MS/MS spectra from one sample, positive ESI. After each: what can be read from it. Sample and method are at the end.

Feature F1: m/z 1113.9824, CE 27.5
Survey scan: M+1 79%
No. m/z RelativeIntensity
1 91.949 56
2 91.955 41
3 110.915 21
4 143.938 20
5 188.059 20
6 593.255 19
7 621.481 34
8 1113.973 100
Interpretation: Not annotated. It comes off at 22.7 min.

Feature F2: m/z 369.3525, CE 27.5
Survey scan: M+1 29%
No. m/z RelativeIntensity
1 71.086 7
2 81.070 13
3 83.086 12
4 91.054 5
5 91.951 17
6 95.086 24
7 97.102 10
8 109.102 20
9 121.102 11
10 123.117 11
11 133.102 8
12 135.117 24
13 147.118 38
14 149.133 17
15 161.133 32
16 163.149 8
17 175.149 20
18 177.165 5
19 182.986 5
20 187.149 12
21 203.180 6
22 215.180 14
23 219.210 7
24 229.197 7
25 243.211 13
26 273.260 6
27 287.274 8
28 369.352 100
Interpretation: Composition C27H45+; not identified further. Class: Steroids and steroid derivatives. Confidence 1.00. It comes off at 24.0 min.
Peak assignments: 369.352 C27H45+ precursor; 287.274 C21H35+ (C6H10 lost); 273.260 C20H33+ (C7H12 lost); 243.211 C18H27+; 229.197 C17H25+; 219.210 C16H27+; 215.180 C16H23+; 203.180 C15H23+; 187.149 C14H19+; 177.165 C13H21+; 175.149 C13H19+; 163.149 C12H19+; 161.133 C12H17+; 149.133 C11H17+; 147.118 C11H15+; 135.117 C10H15+; 133.102 C10H13+; 123.117 C9H15+; 121.102 C9H13+; 109.102 C8H13+; 97.102 C7H13+; 95.086 C7H11+; 91.054 C7H7+; 83.086 C6H11+; 81.070 C6H9+; 71.086 C5H11+

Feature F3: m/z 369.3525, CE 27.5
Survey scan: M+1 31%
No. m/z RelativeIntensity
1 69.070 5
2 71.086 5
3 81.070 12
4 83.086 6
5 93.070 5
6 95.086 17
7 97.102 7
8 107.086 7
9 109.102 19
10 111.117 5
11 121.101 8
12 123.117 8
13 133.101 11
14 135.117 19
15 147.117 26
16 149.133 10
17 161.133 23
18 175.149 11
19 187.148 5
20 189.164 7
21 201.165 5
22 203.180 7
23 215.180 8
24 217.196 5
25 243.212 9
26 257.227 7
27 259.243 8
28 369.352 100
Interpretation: Composition C27H45+; not identified further. Confidence 1.00. It comes off at 22.5 min.
Peak assignments: 369.352 C27H45+ precursor; 259.243 C19H31+; 257.227 C19H29+; 243.212 C18H27+; 217.196 C16H25+; 215.180 C16H23+; 203.180 C15H23+; 201.165 C15H21+; 189.164 C14H21+; 187.148 C14H19+; 175.149 C13H19+; 161.133 C12H17+; 149.133 C11H17+; 147.117 C11H15+; 135.117 C10H15+; 133.101 C10H13+; 123.117 C9H15+; 121.101 C9H13+; 111.117 C8H15+; 109.102 C8H13+; 107.086 C8H11+; 97.102 C7H13+; 95.086 C7H11+; 93.070 C7H9+; 83.086 C6H11+; 81.070 C6H9+; 71.086 C5H11+; 69.070 C5H9+

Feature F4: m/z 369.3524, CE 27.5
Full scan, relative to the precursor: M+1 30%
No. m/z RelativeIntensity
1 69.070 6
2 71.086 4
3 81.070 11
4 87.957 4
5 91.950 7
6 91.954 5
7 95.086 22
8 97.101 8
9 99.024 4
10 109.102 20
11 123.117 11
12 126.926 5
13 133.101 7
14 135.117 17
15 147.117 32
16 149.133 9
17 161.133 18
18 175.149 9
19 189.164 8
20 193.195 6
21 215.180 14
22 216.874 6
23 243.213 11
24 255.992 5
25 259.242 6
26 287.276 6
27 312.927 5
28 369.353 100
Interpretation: Composition C27H45+; not identified further. Confidence 1.00. It comes off at 24.4 min.
Peak assignments: 369.353 C27H45+ precursor; 287.276 C21H35+ (C6H10 lost); 259.242 C19H31+; 243.213 C18H27+; 215.180 C16H23+; 193.195 C14H25+; 189.164 C14H21+; 175.149 C13H19+; 161.133 C12H17+; 149.133 C11H17+; 147.117 C11H15+; 135.117 C10H15+; 133.101 C10H13+; 123.117 C9H15+; 109.102 C8H13+; 97.101 C7H13+; 95.086 C7H11+; 81.070 C6H9+; 71.086 C5H11+; 69.070 C5H9+

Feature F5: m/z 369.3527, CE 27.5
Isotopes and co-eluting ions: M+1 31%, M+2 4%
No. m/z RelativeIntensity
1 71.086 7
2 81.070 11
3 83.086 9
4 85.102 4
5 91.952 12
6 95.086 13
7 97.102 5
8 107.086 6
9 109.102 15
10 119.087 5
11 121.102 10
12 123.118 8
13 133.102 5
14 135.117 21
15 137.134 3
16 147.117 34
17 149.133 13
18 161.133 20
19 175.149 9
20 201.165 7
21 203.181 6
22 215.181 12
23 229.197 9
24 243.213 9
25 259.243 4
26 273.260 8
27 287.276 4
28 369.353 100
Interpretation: Composition C27H45+; not identified further. Class: Steroids and steroid derivatives. Confidence 1.00. It comes off at 23.7 min.
Peak assignments: 369.353 C27H45+ precursor; 287.276 C21H35+ (C6H10 lost); 273.260 C20H33+ (C7H12 lost); 259.243 C19H31+; 243.213 C18H27+; 229.197 C17H25+; 215.181 C16H23+; 203.181 C15H23+; 201.165 C15H21+; 175.149 C13H19+; 161.133 C12H17+; 149.133 C11H17+; 147.117 C11H15+; 137.134 C10H17+; 135.117 C10H15+; 133.102 C10H13+; 123.118 C9H15+; 121.102 C9H13+; 119.087 C9H11+; 109.102 C8H13+; 107.086 C8H11+; 97.102 C7H13+; 95.086 C7H11+; 85.102 C6H13+; 83.086 C6H11+; 81.070 C6H9+; 71.086 C5H11+

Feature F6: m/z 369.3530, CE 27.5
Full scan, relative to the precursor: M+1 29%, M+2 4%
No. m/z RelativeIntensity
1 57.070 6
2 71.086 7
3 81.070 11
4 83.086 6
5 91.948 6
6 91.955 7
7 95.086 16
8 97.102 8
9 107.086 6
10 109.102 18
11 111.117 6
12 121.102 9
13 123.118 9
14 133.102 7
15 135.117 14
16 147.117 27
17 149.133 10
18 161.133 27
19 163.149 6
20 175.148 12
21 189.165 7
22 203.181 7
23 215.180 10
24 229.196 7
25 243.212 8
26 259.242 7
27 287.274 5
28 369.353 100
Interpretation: Composition C27H45+; not identified further. Confidence 1.00. It comes off at 22.9 min.
Peak assignments: 369.353 C27H45+ precursor; 287.274 C21H35+ (C6H10 lost); 259.242 C19H31+; 243.212 C18H27+; 229.196 C17H25+; 215.180 C16H23+; 203.181 C15H23+; 189.165 C14H21+; 175.148 C13H19+; 163.149 C12H19+; 161.133 C12H17+; 149.133 C11H17+; 147.117 C11H15+; 135.117 C10H15+; 133.102 C10H13+; 123.118 C9H15+; 121.102 C9H13+; 111.117 C8H15+; 109.102 C8H13+; 107.086 C8H11+; 97.102 C7H13+; 95.086 C7H11+; 83.086 C6H11+; 81.070 C6H9+; 71.086 C5H11+; 57.070 C4H9+

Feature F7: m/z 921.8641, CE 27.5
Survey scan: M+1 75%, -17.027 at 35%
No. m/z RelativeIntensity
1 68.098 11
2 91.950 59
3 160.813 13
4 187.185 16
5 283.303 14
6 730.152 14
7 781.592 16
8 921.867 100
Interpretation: No annotation. It comes off at 22.7 min.

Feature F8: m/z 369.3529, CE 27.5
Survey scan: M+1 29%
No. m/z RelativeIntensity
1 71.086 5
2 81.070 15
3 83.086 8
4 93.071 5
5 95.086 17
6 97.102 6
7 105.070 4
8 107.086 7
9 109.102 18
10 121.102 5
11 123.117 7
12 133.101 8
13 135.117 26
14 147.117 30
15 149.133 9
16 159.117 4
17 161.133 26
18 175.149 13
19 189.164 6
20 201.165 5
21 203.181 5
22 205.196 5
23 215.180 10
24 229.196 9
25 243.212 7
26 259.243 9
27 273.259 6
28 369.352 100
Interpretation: Composition C27H45+; not identified further. Confidence 1.00. It comes off at 23.3 min.
Peak assignments: 369.352 C27H45+ precursor; 273.259 C20H33+ (C7H12 lost); 259.243 C19H31+; 243.212 C18H27+; 229.196 C17H25+; 215.180 C16H23+; 205.196 C15H25+; 203.181 C15H23+; 201.165 C15H21+; 189.164 C14H21+; 175.149 C13H19+; 161.133 C12H17+; 159.117 C12H15+; 149.133 C11H17+; 147.117 C11H15+; 135.117 C10H15+; 133.101 C10H13+; 123.117 C9H15+; 121.102 C9H13+; 109.102 C8H13+; 107.086 C8H11+; 105.070 C8H9+; 97.102 C7H13+; 95.086 C7H11+; 93.071 C7H9+; 83.086 C6H11+; 81.070 C6H9+; 71.086 C5H11+

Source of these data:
Organism: Mus musculus
MS platform: Thermo Q Exactive Orbitrap
Material: blood plasma
Medium: control diet
Treatment: vehicle
This injection: sample source: Plasma; chromatography: Reversed phase; Thermo Acclaim C30 (150 x 2.1mm,3um); diet: ctrl
Dataset: Diet modulates the protective effects of dimethyl fumarate mediated by the immunometabolic neutrophil receptor HCA2 - Lipidomics
